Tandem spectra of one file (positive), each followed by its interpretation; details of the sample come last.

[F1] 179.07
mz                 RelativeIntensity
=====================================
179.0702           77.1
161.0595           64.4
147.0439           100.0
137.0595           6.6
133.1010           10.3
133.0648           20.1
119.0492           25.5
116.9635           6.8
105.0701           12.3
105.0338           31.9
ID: Level 3: C10H10O3 | [M+H]+ | Coniferyl aldehyde or isomer | COc1cc(C=CC=O)ccc1O. Class: Phenols. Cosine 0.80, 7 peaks. Retention time: 150 s.

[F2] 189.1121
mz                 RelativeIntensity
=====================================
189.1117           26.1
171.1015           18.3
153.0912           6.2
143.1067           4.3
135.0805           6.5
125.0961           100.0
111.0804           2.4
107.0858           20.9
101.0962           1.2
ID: C9H16O4, [M+H]+: Azelaic acid or an isomer (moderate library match). O=C(O)CCCCCCCC(=O)O. Belongs to Lipids and lipid-like molecules / Fatty Acyls. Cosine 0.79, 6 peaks. Retention time: 163 s.

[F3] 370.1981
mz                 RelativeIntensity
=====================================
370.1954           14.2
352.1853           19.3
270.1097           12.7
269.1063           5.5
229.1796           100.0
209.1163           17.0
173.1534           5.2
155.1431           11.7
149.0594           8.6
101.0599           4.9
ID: LPE 10:0, C15H32NO7P, [M+H]+; lysophosphatidylethanolamine by its class-specific fragments. Branching and the place of the chain on the backbone are not determined. Retention time: 222 s.

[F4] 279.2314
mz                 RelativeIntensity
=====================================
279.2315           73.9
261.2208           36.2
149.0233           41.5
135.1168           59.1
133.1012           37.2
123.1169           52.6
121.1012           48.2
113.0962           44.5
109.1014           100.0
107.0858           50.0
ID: Level 3: C18H30O2 | [M+H]+ | FA 18:3 or isomer. The chain is known only by its carbons and double bonds. Retention time: 264 s.

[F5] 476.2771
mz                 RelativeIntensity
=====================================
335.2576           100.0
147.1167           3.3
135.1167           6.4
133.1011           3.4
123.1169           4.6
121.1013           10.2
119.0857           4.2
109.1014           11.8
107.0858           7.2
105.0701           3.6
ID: Fragments are those of a lysophosphatidylethanolamine. Mass fits LPE 18:3, C23H42NO7P, as [M+H]+. Retention time: 288 s.

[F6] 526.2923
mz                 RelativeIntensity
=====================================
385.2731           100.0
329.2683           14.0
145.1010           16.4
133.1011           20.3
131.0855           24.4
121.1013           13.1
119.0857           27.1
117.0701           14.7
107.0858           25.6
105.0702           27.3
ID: [M+H]+ of LPE 22:6, C27H44NO7P (rule-based lipid annotation). The chain is known only by its carbons and double bonds. Retention time: 305 s.

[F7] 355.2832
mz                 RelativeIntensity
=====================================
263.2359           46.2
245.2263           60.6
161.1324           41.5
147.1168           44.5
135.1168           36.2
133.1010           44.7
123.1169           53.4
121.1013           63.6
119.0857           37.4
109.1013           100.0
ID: Level 3: C21H38O4 | [M+H]+ | MG 18:2 or isomer. The chain is known only by its carbons and double bonds. Retention time: 306 s.

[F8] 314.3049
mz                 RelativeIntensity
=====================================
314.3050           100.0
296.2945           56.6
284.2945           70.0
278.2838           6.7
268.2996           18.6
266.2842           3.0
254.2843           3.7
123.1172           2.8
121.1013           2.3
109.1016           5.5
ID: C19H39NO2, [M+H]+: SPB 19:1;O2 or an isomer (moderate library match). Class: sphingoid base. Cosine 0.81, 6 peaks. Retention time: 315 s.

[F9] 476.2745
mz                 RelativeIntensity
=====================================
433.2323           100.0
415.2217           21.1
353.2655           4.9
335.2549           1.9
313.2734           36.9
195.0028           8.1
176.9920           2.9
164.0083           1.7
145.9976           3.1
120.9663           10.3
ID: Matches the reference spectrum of LPE 16:0: C21H44NO7P, ion [M+Na]+. Branching and the place of the chain on the backbone are not determined. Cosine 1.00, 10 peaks. Retention time: 318 s.

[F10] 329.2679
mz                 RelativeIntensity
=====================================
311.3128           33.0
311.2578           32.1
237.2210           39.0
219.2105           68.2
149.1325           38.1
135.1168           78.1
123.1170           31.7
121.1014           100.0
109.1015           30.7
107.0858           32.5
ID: C19H36O4, [M+H]+: MG 16:1 or an isomer (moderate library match). The chain is known only by its carbons and double bonds. Class: monoacylglycerol. Retention time: 319 s.

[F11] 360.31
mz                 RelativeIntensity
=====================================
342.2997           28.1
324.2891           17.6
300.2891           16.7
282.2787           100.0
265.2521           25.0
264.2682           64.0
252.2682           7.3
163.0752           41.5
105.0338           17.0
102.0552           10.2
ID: [M+H]+ of C20H41NO4. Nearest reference: Cer 20:0;O3; the fit is partial. Sum composition; the individual chains are not resolved. Retention time: 324 s.

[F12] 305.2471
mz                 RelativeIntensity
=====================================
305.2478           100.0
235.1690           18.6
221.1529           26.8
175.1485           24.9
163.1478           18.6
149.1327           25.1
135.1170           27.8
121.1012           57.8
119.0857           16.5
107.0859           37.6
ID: Tentative: FA 20:4 (C20H32O2, [M+H]+). Belongs to fatty acid. Retention time: 403 s.

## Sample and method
Listed for the study as a whole: Homo sapiens, Felis catus
Instrument: qExactive
Study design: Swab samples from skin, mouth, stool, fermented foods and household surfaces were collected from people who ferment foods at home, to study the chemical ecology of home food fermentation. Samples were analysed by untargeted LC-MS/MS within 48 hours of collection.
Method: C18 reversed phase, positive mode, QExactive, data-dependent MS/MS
Extract: 70% methanol swab extract
Project: Fermentation Festival Samples GNPS
